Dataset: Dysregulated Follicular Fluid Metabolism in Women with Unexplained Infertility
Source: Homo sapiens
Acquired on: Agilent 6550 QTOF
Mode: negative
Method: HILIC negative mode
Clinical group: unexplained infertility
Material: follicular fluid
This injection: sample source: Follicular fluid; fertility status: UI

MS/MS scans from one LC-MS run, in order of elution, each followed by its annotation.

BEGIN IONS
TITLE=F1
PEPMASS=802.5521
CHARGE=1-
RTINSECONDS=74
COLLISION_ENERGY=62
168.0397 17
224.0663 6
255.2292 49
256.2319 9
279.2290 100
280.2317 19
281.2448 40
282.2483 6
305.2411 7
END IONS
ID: Lipid PC 34:2 (C42H80NO8P, [M+HCOO]-); chains and positions are not fixed. Confidence 0.95.
Fragment ions: 224.0663 C7H15NO5P- | 279.2290 C18H31O2- | 281.2448 C18H33O2-

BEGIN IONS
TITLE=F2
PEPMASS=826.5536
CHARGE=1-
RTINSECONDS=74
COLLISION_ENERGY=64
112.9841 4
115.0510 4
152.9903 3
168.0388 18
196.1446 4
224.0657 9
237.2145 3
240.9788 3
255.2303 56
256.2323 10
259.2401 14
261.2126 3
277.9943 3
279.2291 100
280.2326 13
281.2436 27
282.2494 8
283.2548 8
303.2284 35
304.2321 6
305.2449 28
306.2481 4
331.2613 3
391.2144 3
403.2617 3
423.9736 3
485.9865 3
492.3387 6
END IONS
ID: Likely formula C44H80NO8P ([M+HCOO]-, ion C45H81NO10P-). Likely class: Glycerophospholipids. Confidence 0.94.
Fragment ions: 255.2303 C16H31O2- | 259.2401 C19H31- | 279.2291 C18H31O2- | 305.2449 C20H33O2-

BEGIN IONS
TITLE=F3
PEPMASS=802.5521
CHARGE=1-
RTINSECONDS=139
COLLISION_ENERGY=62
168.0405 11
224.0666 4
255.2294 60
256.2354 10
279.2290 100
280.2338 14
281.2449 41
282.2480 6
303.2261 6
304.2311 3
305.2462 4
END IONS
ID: Lipid PC 34:2 (C42H80NO8P, [M+HCOO]-); chains and positions are not fixed. Confidence 0.95.
Fragment ions: 168.0405 C8H8O4-• | 224.0666 C7H15NO5P- | 255.2294 C16H31O2- | 279.2290 C18H31O2- | 281.2449 C18H33O2- | 305.2462 C20H33O2-

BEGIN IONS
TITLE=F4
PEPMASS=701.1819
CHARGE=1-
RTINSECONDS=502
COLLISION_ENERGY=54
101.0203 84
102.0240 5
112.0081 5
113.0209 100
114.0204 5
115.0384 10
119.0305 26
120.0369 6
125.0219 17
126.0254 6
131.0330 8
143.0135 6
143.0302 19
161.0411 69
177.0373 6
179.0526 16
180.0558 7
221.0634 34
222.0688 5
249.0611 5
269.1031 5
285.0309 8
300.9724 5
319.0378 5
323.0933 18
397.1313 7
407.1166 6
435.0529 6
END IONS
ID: Best formula C27H32F2N6O14 as [M-H]-; not identified further.
Fragment ions: 101.0203 C5H3F2- | 115.0384 C5H7O3- | 119.0305 C5H5F2O- | 120.0369 C3H4F2N3- | 125.0219 C4H3N3O2-• | 131.0330 C5H7O4-
